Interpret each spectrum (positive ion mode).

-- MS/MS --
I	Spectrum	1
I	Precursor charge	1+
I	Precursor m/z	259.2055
105.070 34 = C8H9+ loss of C10H18O
131.086 9 = C10H11+ loss of C8H16O
147.117 16 = C11H15+ loss of C7H12O
159.117 12 = C12H15+ loss of C6H12O
161.133 30 = C12H17+ loss of C6H10O
171.117 12 = C13H15+ loss of C5H12O
175.149 14 = C13H19+ loss of C5H8O
185.132 13 = C14H17+ loss of C4H10O
241.195 26 = C18H25+ loss of H2O
259.206 100 = C18H27O+ (precursor)
-> Ion formula C18H27O+; adduct and structure open. Estimated probability 1.00. tR 5.7 min.

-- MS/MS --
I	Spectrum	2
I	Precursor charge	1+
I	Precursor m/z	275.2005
91.054 9 = C7H7+ loss of C11H20O2
93.070 16 = C7H9+ loss of C11H18O2
105.070 16 = C8H9+ loss of C10H18O2
107.049 9 = C7H7O+ loss of C11H20O
107.086 8 = C8H11+ loss of C10H16O2
119.086 9 = C9H11+ loss of C9H16O2
121.065 20 = C8H9O+ loss of C10H18O
163.112 20 = C11H15O+ loss of C7H12O
247.206 9 = C17H27O+ loss of CO
275.200 100 = C18H27O2+ (precursor)
-> Ion formula C18H27O2+; adduct and structure open. Estimated probability 1.00. tR 5.9 min.

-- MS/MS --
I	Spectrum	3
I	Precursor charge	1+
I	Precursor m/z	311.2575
67.055 73 = C5H7+
69.070 49 = C5H9+
81.070 100 = C6H9+
93.070 40 = C7H9+
95.086 79 = C7H11+
107.086 42 = C8H11+
109.101 34 = C8H13+
121.101 37 = C9H13+ loss of C10H22O3
293.211 96
311.258 67 = C19H35O3+ (precursor)
-> Ion formula C19H35O3+; adduct and structure open. Estimated probability 1.00. tR 5.9 min.

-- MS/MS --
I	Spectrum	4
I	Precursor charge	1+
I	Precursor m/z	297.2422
67.055 38 = C5H7+
69.070 47 = C5H9+
81.070 54 = C6H9+
93.070 36 = C7H9+
95.086 75 = C7H11+
109.101 46 = C8H13+ loss of C10H20O3
121.101 37 = C9H13+ loss of C9H20O3
232.928 49
250.939 70
279.232 100 = C18H31O2+ loss of H2O
-> Ion formula C18H33O3+; adduct and structure open. Estimated probability 1.00. tR 6.0 min.

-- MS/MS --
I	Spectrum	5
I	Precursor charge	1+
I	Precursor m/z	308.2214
57.070 10 = C4H9+
71.086 2
80.050 7 = C5H6N+
85.065 10 = C5H9O+
164.107 3
192.139 19 = C12H18NO+ loss of C6H12O2
206.154 100 = C13H20NO+ loss of C5H10O2
207.158 6
290.211 10 = C18H28NO2+ loss of H2O
308.222 8 = C18H30NO3+ (precursor)
-> Likely formula C18H29NO3 ([M+H]+, ion C18H30NO3+). Estimated probability 0.98. tR 6.1 min.

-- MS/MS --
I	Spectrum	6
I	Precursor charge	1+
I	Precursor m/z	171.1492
72.045 47 = C3H6NO+ loss of C6H13N
72.938 5
83.086 20 = C6H11+ loss of C3H8N2O
88.953 14
89.071 68 = C3H9N2O+ loss of C6H10
107.950 10
125.961 16
130.966 18
148.978 55
171.149 100 = C9H19N2O+ (precursor)
-> Ion formula C9H19N2O+; adduct and structure open. Estimated probability 0.96. tR 6.1 min.
Candidates for C9H18N2O [M+H]+, with the chance of each: 3-Cyclohexyl-1,1-dimethylurea, CN(C)C(=O)NC1CCCCC1 (0.19); not listed (0.81)

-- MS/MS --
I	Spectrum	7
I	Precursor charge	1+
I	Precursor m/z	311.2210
67.055 24 = C5H7+
69.070 35 = C5H9+
81.070 44 = C6H9+
95.049 25 = C6H7O+
95.086 28 = C7H11+
109.101 23 = C8H13+
121.101 28 = C9H13+ loss of C9H18O4
247.206 25 = C17H27O+ loss of CH2O2 + H2O
275.200 51 = C18H27O2+ loss of 2 H2O
293.211 100 = C18H29O3+ loss of H2O
-> Ion formula C18H31O4+; adduct and structure open. Estimated probability 1.00. tR 6.1 min.

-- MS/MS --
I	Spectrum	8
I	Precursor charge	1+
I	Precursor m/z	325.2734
67.055 39 = C5H7+
69.070 65 = C5H9+
81.070 100 = C6H9+
93.070 35 = C7H9+
95.086 77 = C7H11+
107.085 33 = C8H11+
121.101 57 = C9H13+
139.112 85 = C9H15O+ loss of C11H22O2
279.232 45
325.272 47 = C20H37O3+ (precursor)
-> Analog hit: MG 16:1 | [M+H-H2O]+ | delta +14.0157 | +CH2. 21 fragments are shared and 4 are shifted. That gives C20H37O3+. Reads as one more CH2 (methylated form or homolog). The formula is firmer than the structure. tR 6.2 min.

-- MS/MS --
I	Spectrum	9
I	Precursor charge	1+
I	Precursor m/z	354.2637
67.055 28 = C5H7+
81.070 12 = C6H9+
95.085 24 = C7H11+
109.101 28 = C8H13+
142.123 22 = C8H16NO+
154.123 13 = C9H16NO+
168.139 24 = C10H18NO+ loss of C10H18O3
277.215 13
295.227 11 = C18H31O3+ loss of C2H5NO
354.264 100 = C20H36NO4+ (precursor)
-> Ion formula C20H36NO4+; adduct and structure open. Estimated probability 0.95. tR 6.3 min.

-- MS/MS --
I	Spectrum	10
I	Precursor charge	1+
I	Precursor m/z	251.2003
67.055 7 = C5H7+ loss of C11H20O2
69.070 17 = C5H9+ loss of C11H18O2
81.070 8 = C6H9+ loss of C10H18O2
83.086 6 = C6H11+ loss of C10H16O2
95.086 20 = C7H11+ loss of C9H16O2
107.085 5 = C8H11+ loss of C8H16O2
109.101 7 = C8H13+ loss of C8H14O2
121.101 6 = C9H13+ loss of C7H14O2
133.065 100 = C9H9O+ loss of C7H18O
139.112 7 = C9H15O+ loss of C7H12O
-> Ion formula C16H27O2+; adduct and structure open. Estimated probability 1.00. tR 6.3 min.

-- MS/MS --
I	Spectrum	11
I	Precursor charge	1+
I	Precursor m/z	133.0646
79.054 18 = C6H7+ loss of C3H2O
89.002 10
91.054 12 = C7H7+ loss of C2H2O
92.900 9
98.007 15
99.006 3
103.054 6 = C8H7+ loss of CH2O
105.070 70 = C8H9+ loss of CO
123.080 18
133.065 100 = C9H9O+ (precursor)
-> Ion formula C9H9O+; adduct and structure open. Likely class: Benzene and substituted derivatives. Estimated probability 1.00. tR 6.3 min.

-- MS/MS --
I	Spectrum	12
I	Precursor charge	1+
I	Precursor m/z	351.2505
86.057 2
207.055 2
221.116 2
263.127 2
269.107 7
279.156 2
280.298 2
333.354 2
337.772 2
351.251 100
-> Not annotated. tR 6.5 min.

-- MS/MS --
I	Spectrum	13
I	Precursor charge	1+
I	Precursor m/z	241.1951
117.070 20 = C9H9+ loss of C9H16
131.086 21 = C10H11+ loss of C8H14
157.101 8 = C12H13+ loss of C6H12
159.117 23 = C12H15+ loss of C6H10
171.117 24 = C13H15+ loss of C5H10
173.133 35 = C13H17+ loss of C5H8
185.132 13 = C14H17+ loss of C4H8
199.148 39 = C15H19+ loss of C3H6
216.140 5
241.195 100 = C18H25+ (precursor)
-> Ion formula C18H25+; adduct and structure open. Estimated probability 1.00. tR 6.5 min.

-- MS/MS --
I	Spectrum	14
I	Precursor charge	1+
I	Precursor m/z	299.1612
55.055 40 = C4H7+
57.070 100 = C4H9+ from *CCCC
83.086 40 = C6H11+
98.984 21 = H4O4P+
101.096 58 = C6H13O+ from *CCOCCCC
133.064 10
143.011 8 = C2H8O5P+ loss of C10H20O
199.073 91 = C6H16O5P+ from *OP(=O)(O)OCCOCCCC
280.234 7
299.162 28 = C12H28O6P+ (precursor)
-> Neutral formula C12H27O6P ([M+H]+); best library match Bis(2-butoxyethyl) hydrogen phosphate, SMILES CCCCOCCOP(=O)(O)OCCOCCCC. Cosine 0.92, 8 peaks. tR 6.6 min.

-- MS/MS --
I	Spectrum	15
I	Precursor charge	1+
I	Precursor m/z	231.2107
79.054 10 = C6H7+ loss of C11H20
81.070 12 = C6H9+ loss of C11H18
93.070 23 = C7H9+ loss of C10H18
95.086 11 = C7H11+ loss of C10H16
133.101 21 = C10H13+ loss of C7H14
135.117 13 = C10H15+ loss of C7H12
147.117 18 = C11H15+ loss of C6H12
149.133 20 = C11H17+ loss of C6H10
161.133 13 = C12H17+ loss of C5H10
231.211 100 = C17H27+ (precursor)
-> Ion formula C17H27+; adduct and structure open. Estimated probability 1.00. tR 6.6 min.

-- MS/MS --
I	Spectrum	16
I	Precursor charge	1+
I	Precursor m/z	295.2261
67.055 34 = C5H7+
81.070 37 = C6H9+
85.101 45 = C6H13+
93.070 38 = C7H9+
95.086 33 = C7H11+
113.096 41 = C7H13O+ loss of C11H18O2
151.112 28 = C10H15O+ loss of C8H16O2
165.127 33 = C11H17O+ loss of C7H14O2
277.216 100 = C18H29O2+ loss of H2O
295.226 50 = C18H31O3+ (precursor)
-> Likely formula C18H30O3 ([M+H]+, ion C18H31O3+). Likely class: Fatty Acyls. Estimated probability 0.87. tR 6.6 min.

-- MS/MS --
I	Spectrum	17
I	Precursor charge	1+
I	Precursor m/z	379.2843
67.055 4
71.086 5 = C5H11+
95.085 4 = C7H11+
109.102 4 = C8H13+
277.217 10 = C18H29O2+ loss of C5H10O2
333.280 17 = C22H37O2+ loss of CH2O2
343.262 4
361.274 100 = C23H37O3+ loss of H2O
362.276 10
379.285 39 = C23H39O4+ (precursor)
-> Ion formula C23H39O4+; adduct and structure open. Estimated probability 0.99. tR 6.6 min.

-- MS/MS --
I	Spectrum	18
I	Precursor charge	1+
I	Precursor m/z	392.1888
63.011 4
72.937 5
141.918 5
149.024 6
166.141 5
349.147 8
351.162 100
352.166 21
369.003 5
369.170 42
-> No annotation. tR 6.8 min.

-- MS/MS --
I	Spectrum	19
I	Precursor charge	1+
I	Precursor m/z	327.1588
69.070 10 = C5H9+
203.034 4 = C11H7O4+ loss of C9H16
239.070 38 = C15H11O3+ loss of C5H12O
253.086 9 = C16H13O3+ loss of C4H10O
259.096 11 = C15H15O4+ loss of C5H8
271.096 42 = C16H15O4+ loss of C4H8
272.099 4
285.111 33 = C17H17O4+ loss of C3H6
297.111 17 = C18H17O4+ loss of C2H6
327.159 100 = C20H23O4+ (precursor)
-> Likely formula C20H22O4 ([M+H]+, ion C20H23O4+). Estimated probability 0.99. tR 6.9 min.
Candidates for C20H22O4 [M+H]+, with the chance of each: Dentatin, C=CC(C)(C)c1c2c(c(OC)c3ccc(=O)oc13)C=CC(C)(C)O2 (0.40); C=CC(C)(C)c1c(OC)c2c(c3ccc(=O)oc13)OC(C)(C)C=C2 (0.24); not listed (0.36)

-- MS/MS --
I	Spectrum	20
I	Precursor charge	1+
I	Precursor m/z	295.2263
67.055 20 = C5H7+
69.070 24 = C5H9+
81.070 26 = C6H9+
93.070 23 = C7H9+
95.086 19 = C7H11+
109.101 16 = C8H13+ loss of C10H18O3
151.112 21 = C10H15O+ loss of C8H16O2
165.127 23 = C11H17O+ loss of C7H14O2
277.216 76 = C18H29O2+ loss of H2O
295.227 100 = C18H31O3+ (precursor)
-> Ion formula C18H31O3+; adduct and structure open. Estimated probability 1.00. tR 7.1 min.

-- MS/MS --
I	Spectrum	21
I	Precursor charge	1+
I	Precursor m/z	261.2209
58.065 26
67.055 29 = C5H7+ loss of C13H22O
84.960 25
93.070 30 = C7H9+ loss of C11H20O
95.086 20 = C7H11+ loss of C11H18O
121.101 29 = C9H13+ loss of C9H16O
145.100 20
226.960 19
243.211 35 = C18H27+ loss of H2O
261.221 100 = C18H29O+ (precursor)
-> Ion formula C18H29O+; adduct and structure open. Estimated probability 0.97. tR 7.5 min.

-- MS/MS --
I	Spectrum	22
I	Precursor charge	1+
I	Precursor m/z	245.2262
81.070 21 = C6H9+ loss of C12H20
93.070 15 = C7H9+ loss of C11H20
95.086 20 = C7H11+ loss of C11H18
119.086 22 = C9H11+ loss of C9H18
121.101 15 = C9H13+ loss of C9H16
133.101 32 = C10H13+ loss of C8H16
147.117 29 = C11H15+ loss of C7H14
161.133 22 = C12H17+ loss of C6H12
175.148 20 = C13H19+ loss of C5H10
245.226 100 = C18H29+ (precursor)
-> Ion formula C18H29+; adduct and structure open. Estimated probability 1.00. tR 7.9 min.

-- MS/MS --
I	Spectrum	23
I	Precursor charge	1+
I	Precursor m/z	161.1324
70.942 4
91.054 17 = C7H7+ loss of C5H10
93.070 5 = C7H9+ loss of C5H8
105.070 29 = C8H9+ loss of C4H8
111.968 21
119.086 52 = C9H11+ loss of C3H6
119.957 15
129.979 14
133.101 40 = C10H13+ loss of C2H4
161.133 100 = C12H17+ (precursor)
-> Ion formula C12H17+; adduct and structure open. Estimated probability 1.00. tR 8.0 min.
Candidates for C12H18O [M+H-H2O]+, with the chance of each: CC1(C)C2CC=C(C3(O)CC3)C1C2 (0.08); 2-ethenyl-6-ethylidenebicyclo[2.2.2]octan-2-ol, C=CC1(O)CC2CCC1C(=CC)C2 (0.08); not listed (0.84)

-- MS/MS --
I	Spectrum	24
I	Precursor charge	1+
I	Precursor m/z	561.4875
67.055 33 = C5H7+
69.070 17 = C5H9+
81.070 51 = C6H9+
83.086 16 = C6H11+
95.086 61 = C7H11+
97.101 14 = C7H13+
109.101 29 = C8H13+
123.117 14 = C9H15+
543.478 11 = C36H63O3+ loss of H2O
561.488 100 = C36H65O4+ (precursor)
-> Ion formula C36H65O4+; adduct and structure open. Estimated probability 1.00. tR 8.0 min.

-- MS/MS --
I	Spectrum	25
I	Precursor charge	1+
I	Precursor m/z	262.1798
56.043 2
57.070 5 = C4H9+
58.066 19 = C3H8N+
60.989 3
76.080 2
189.091 5 = C12H13O2+ loss of C4H11N
245.153 4 = C16H21O2+ loss of NH3
262.180 100 = C16H24NO2+ (precursor)
-> Ion formula C16H24NO2+; adduct and structure open. Estimated probability 1.00. tR 8.3 min.

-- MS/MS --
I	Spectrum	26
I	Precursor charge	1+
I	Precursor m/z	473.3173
57.070 5 = C4H9+
101.139 4
143.042 4
249.066 32
305.130 56 = C17H22O3P+ loss of C12H24
361.193 100 = C21H30O3P+ loss of C8H16
362.196 5
374.400 5
417.256 28 = C25H38O3P+ loss of C4H8
418.256 5
-> Likely formula C29H45O3P ([M+H]+, ion C29H46O3P+). Estimated probability 0.93. tR 9.0 min.
Candidates for C29H45O3P [M+H]+, with the chance of each: CC(C)(C)c1ccc(OP(C)(=O)Oc2ccc(C(C)(C)C)cc2C(C)(C)C)c(C(C)(C)C)c1 (0.25); bis(2,4-ditert-butylphenyl) methyl phosphite, COP(Oc1ccc(C(C)(C)C)cc1C(C)(C)C)Oc1ccc(C(C)(C)C)cc1C(C)(C)C (0.14); Cc1cc(C(C)(C)C)c(OP(O)Oc2ccc(C(C)(C)C)cc2C(C)(C)C)c(C(C)(C)C)c1 (0.11); not listed (0.50)

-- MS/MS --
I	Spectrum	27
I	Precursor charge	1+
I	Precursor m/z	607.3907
57.070 9 = C4H9+
249.194 6
324.290 8
327.079 55
383.142 63 = C22H24O4P+
439.203 81 = C26H32O4P+ loss of C12H24
495.267 100 = C30H40O4P+ loss of C8H16
496.274 13 = C30H41O4P+•
551.326 27 = C34H48O4P+ loss of C4H8
-> Likely formula C38H55O4P ([M+H]+, ion C38H56O4P+). Likely class: Organic phosphoric acids and derivatives. Estimated probability 0.97. tR 10.5 min.
Candidates for C38H55O4P [M+H]+, with the chance of each: CC(C)(C)c1ccc(OP(=O)(Oc2ccc(C(C)(C)C)cc2C(C)(C)C)Oc2ccc(C(C)(C)C)cc2C(C)(C)C)cc1 (in silico) (0.15); (2-tert-butylphenyl) bis(2,4-ditert-butylphenyl) phosphate, CC(C)(C)c1ccc(OP(=O)(Oc2ccccc2C(C)(C)C)Oc2ccc(C(C)(C)C)cc2C(C)(C)C)c(C(C)(C)C)c1 (0.14); not listed (0.71)

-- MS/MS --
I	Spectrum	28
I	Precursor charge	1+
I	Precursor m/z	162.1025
84.081 3 = C5H10N+ loss of C4H2N2
121.076 4 = C7H9N2+ loss of C2H3N
122.071 4 = C6H8N3+ loss of C3H4
122.084 16 = C7H10N2+•
132.080 5
135.091 4 = C8H11N2+ loss of HCN
136.087 3 = C7H10N3+ loss of C2H2
140.081 4
162.102 100 = C9H12N3+ (precursor)
-> Ion formula C9H12N3+; adduct and structure open. Estimated probability 0.99. tR 11.7 min.

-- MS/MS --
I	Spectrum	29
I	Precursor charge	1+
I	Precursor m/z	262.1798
57.070 6 = C4H9+
58.066 24 = C3H8N+
149.060 1 = C9H9O2+ loss of C7H15N
161.096 1
165.092 1 = C10H13O2+ loss of C6H11N
189.090 5 = C12H13O2+ loss of C4H11N
206.118 3 = C12H16NO2+ loss of C4H8
220.170 1
245.154 3 = C16H21O2+ loss of NH3
262.180 100 = C16H24NO2+ (precursor)
-> Ion formula C16H24NO2+; adduct and structure open. Estimated probability 1.00. tR 11.8 min.

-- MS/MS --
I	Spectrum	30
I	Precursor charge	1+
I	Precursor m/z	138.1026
56.050 3 = C3H6N+ loss of C4H6N2
72.937 4
90.948 2
95.060 2 = C5H7N2+ loss of C2H5N
97.076 8 = C5H9N2+ loss of C2H3N
98.060 3
113.964 2
121.076 5 = C7H9N2+ loss of NH3
132.959 3
138.102 100 = C7H12N3+ (precursor)
-> Ion formula C7H12N3+; adduct and structure open. Estimated probability 1.00. tR 11.8 min.

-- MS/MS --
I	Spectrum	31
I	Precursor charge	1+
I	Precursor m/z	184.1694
55.055 6 = C4H7+ loss of C7H15NO
57.070 5 = C4H9+ loss of C7H13NO
60.045 36 = C2H6NO+ loss of C9H16
69.070 59 = C5H9+ loss of C6H13NO
83.086 36 = C6H11+ loss of C5H11NO
86.096 6 = C5H12N+ loss of C6H10O
125.096 7 = C8H13O+ loss of C3H9N
125.133 22 = C9H17+ loss of C2H5NO
142.159 100 = C9H20N+ loss of C2H2O
184.170 100 = C11H22NO+ (precursor)
-> Ion formula C11H22NO+; adduct and structure open. Estimated probability 0.99. tR 11.8 min.

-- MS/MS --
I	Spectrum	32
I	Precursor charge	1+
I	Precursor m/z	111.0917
69.045 3 = C3H5N2+ loss of C3H6
70.065 17 = C4H8N+ loss of C2H3N
83.060 1 = C4H7N2+ loss of C2H4
87.004 2
88.004 1
93.045 1
97.010 1
111.092 100 = C6H11N2+ (precursor)
-> Ion formula C6H11N2+; adduct and structure open. Estimated probability 1.00. tR 11.8 min.

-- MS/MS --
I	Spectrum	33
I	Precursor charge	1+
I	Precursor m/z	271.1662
100.076 5
124.087 34 = C6H10N3+ loss of C8H9N3
148.087 35 = C8H10N3+ loss of C6H9N3
172.087 6 = C10H10N3+ loss of C4H9N3
189.113 23 = C10H13N4+ loss of C4H6N2
230.140 38 = C12H16N5+ loss of C2H3N
231.123 5
254.140 6 = C14H16N5+ loss of NH3
254.248 28
271.167 100 = C14H19N6+ (precursor)
-> Ion formula C14H19N6+; adduct and structure open. This ion alone may not settle the call. Estimated probability 0.93. tR 11.8 min.

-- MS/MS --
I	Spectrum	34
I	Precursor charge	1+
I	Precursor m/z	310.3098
57.070 15 = C4H9+
60.045 18 = C2H6NO+
69.070 28 = C5H9+
71.086 19 = C5H11+
83.086 25 = C6H11+
85.101 13 = C6H13+
97.102 23 = C7H13+
111.117 6 = C8H15+ loss of C12H25NO
268.301 36 = C18H38N+ loss of C2H2O
310.310 100 = C20H40NO+ (precursor)
-> Ion formula C20H40NO+; adduct and structure open. Estimated probability 1.00. tR 11.9 min.
Candidates for C20H39NO [M+H]+, with the chance of each: N-[(Z)-octadec-9-enyl]acetamide, CCCCCCCCC=CCCCCCCCCNC(C)=O (0.30); not listed (0.70)

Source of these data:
MS platform: Q Exactive
Run type: standard
Method: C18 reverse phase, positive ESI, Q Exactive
Dataset: ONR Primary Bile acids
Tags: GNPS, Metabolomics, Bile acids
